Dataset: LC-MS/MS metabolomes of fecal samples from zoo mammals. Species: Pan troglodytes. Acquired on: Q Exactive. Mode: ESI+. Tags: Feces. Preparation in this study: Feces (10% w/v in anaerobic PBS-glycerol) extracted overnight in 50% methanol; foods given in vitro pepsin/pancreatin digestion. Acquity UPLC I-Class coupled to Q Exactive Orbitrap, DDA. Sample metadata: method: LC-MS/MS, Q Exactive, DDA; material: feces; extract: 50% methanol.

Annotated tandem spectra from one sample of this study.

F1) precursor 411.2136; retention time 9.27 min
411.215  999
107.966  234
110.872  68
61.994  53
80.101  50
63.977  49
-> No annotation.

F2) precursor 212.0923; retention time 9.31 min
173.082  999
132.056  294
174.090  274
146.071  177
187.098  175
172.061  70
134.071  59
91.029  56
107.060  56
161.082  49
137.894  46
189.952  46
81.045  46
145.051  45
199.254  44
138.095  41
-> Ion C11H10N5+; neutral C11H9N5, RDBE 10; structure open.
Peak assignments: 81.045: C4H5N2+ (C7H5N3 lost) | 91.029: C5H3N2+ (C6H7N3 lost) | 107.060: C6H7N2+ (C5H3N3 lost) | 132.056: C7H6N3+ (C4H4N2 lost) | 134.071: C7H8N3+ (C4H2N2 lost) | 145.051: C7H5N4+ (C4H5N lost) | 146.071: C8H8N3+ (C3H2N2 lost) | 172.061: C8H6N5+ (C3H4 lost) | 173.082: C9H9N4+ (C2HN lost)

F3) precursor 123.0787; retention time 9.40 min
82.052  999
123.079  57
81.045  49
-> Unknown.

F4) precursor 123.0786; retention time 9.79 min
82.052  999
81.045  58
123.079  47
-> Not annotated.

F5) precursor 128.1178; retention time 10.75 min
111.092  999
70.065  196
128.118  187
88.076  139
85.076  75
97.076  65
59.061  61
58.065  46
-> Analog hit: 1-Methylhistamine | Cn1cnc(CCN)c1 | [M+H]+ | delta +2.0157 | +H2. 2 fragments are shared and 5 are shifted. So [M+H]+ of C6H13N3. The scaffold is a hypothesis.
Peak assignments: 58.065: C3H8N+ (C3H6N2 lost) | 70.065: C4H8N+ (C2H6N2 lost) | 97.076: C5H9N2+ (CH5N lost) | 111.092: C6H11N2+ (NH3 lost) | 128.118: precursor

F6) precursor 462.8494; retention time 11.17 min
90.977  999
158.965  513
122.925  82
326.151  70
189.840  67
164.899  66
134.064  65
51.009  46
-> Unknown.

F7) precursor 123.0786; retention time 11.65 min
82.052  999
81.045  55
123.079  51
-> Unassigned.

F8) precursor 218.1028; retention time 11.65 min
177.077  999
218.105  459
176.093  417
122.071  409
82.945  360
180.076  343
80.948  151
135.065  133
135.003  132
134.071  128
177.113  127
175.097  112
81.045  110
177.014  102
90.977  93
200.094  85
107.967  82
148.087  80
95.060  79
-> Composition C10H12N5O+; not identified further. This ion alone may not settle the call.
Peak assignments: 81.045: C4H5N2+ (C6H7N3O lost) | 95.060: C5H7N2+ (C5H5N3O lost) | 122.071: C6H8N3+ (C4H4N2O lost) | 134.071: C7H8N3+ (C3H4N2O lost) | 148.087: C8H10N3+ (C2H2N2O lost) | 175.097: C9H11N4+ (HNCO lost) | 176.093: C8H10N5+ (C2H2O lost) | 177.077: C8H9N4O+ (C2H3N lost) | 200.094: C10H10N5+ (H2O lost) | 218.105: precursor

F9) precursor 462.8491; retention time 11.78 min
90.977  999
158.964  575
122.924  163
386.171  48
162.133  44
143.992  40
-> Unassigned.

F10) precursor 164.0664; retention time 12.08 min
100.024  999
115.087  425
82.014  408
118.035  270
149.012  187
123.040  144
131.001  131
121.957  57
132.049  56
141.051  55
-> Not annotated.

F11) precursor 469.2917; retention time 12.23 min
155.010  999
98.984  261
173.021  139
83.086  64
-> [M+H]+ of LPG O-16:1, C22H45O8P.
Peak assignments: 83.086: C6H11+ | 98.984: H4O4P+ | 155.010: C3H8O5P+ | 173.021: C3H10O6P+
